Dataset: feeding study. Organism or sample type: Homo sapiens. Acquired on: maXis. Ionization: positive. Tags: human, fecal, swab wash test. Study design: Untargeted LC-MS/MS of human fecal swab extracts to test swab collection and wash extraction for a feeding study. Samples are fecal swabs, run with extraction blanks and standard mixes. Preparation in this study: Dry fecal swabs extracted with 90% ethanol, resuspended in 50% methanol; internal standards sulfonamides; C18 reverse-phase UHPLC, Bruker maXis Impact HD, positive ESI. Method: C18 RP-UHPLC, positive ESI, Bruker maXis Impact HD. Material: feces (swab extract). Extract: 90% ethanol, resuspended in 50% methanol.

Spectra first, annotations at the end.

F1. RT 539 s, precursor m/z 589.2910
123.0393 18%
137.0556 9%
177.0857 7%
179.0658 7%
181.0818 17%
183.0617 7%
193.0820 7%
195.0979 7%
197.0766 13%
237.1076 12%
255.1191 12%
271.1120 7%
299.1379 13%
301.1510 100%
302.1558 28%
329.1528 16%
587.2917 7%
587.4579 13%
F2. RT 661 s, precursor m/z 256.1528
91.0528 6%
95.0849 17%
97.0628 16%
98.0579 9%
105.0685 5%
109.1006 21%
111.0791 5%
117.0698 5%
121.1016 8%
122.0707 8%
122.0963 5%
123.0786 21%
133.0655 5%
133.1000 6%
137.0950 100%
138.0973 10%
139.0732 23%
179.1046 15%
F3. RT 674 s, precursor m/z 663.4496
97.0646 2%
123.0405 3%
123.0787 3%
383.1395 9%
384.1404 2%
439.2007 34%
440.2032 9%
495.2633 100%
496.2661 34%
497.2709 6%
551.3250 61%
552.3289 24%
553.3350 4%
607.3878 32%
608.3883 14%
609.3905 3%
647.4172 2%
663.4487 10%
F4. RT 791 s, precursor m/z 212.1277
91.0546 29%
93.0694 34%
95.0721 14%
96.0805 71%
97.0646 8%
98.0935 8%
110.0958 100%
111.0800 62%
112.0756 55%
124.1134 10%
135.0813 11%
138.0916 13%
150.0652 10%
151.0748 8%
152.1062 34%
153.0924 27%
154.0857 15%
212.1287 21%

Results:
F1 (589.2910): Best formula C35H38F2N2O4 as [M+H]+; not identified further.
Annotated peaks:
- m/z 123.0393 C2H7N2O4+
- m/z 137.0556 C3H9N2O4+
- m/z 177.0857 C7H11F2N2O+
- m/z 181.0818 C11H11F2+
- m/z 193.0820 C12H11F2+
- m/z 195.0979 C12H13F2+
- m/z 301.1510 C18H19F2N2+
F2 (256.1528): Composition C13H22NO4+; not identified further.
Annotated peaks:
- m/z 91.0528 C7H7+
- m/z 95.0849 C7H11+
- m/z 109.1006 C8H13+
- m/z 111.0791 C7H11O+
- m/z 117.0698 C9H9+
- m/z 121.1016 C9H13+
- m/z 122.0963 C8H12N+
- m/z 133.0655 C9H9O+
- m/z 133.1000 C10H13+
- m/z 137.0950 C9H13O+
F3 (663.4496): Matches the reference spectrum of Tris(2,4-di-tert-butylphenyl)phosphate. Formula C42H63O4P, ion [M+H]+, structure CC(C)(C)c1ccc(OP(=O)(Oc2ccc(C(C)(C)C)cc2C(C)(C)C)Oc2ccc(C(C)(C)C)cc2C(C)(C)C)c(C(C)(C)C)c1. Belongs to Organic acids and derivatives > Organic phosphoric acids and derivatives.
Annotated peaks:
- m/z 383.1395 C22H24O4P+
- m/z 439.2007 C26H32O4P+
- m/z 495.2633 C30H40O4P+
- m/z 551.3250 C34H48O4P+
- m/z 607.3878 C38H56O4P+ (C4H8 lost)
F4 (212.1277): Composition C11H18NO3+; not identified further.
Annotated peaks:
- m/z 91.0546 C7H7+
- m/z 93.0694 C7H9+
- m/z 96.0805 C6H10N+
- m/z 97.0646 C6H9O+
- m/z 110.0958 C7H12N+
- m/z 111.0800 C7H11O+
- m/z 112.0756 C6H10NO+
- m/z 124.1134 C8H14N+ (C3H4O3 lost)
- m/z 135.0813 C9H11O+ (C2H7NO2 lost)
- m/z 138.0916 C8H12NO+ (C3H6O2 lost)
- m/z 151.0748 C9H11O2+ (C2H7NO lost)
- m/z 152.1062 C9H14NO+ (C2H4O2 lost)
- m/z 153.0924 C9H13O2+ (C2H5NO lost)
- m/z 154.0857 C8H12NO2+ (C3H6O lost)
- m/z 212.1287 precursor
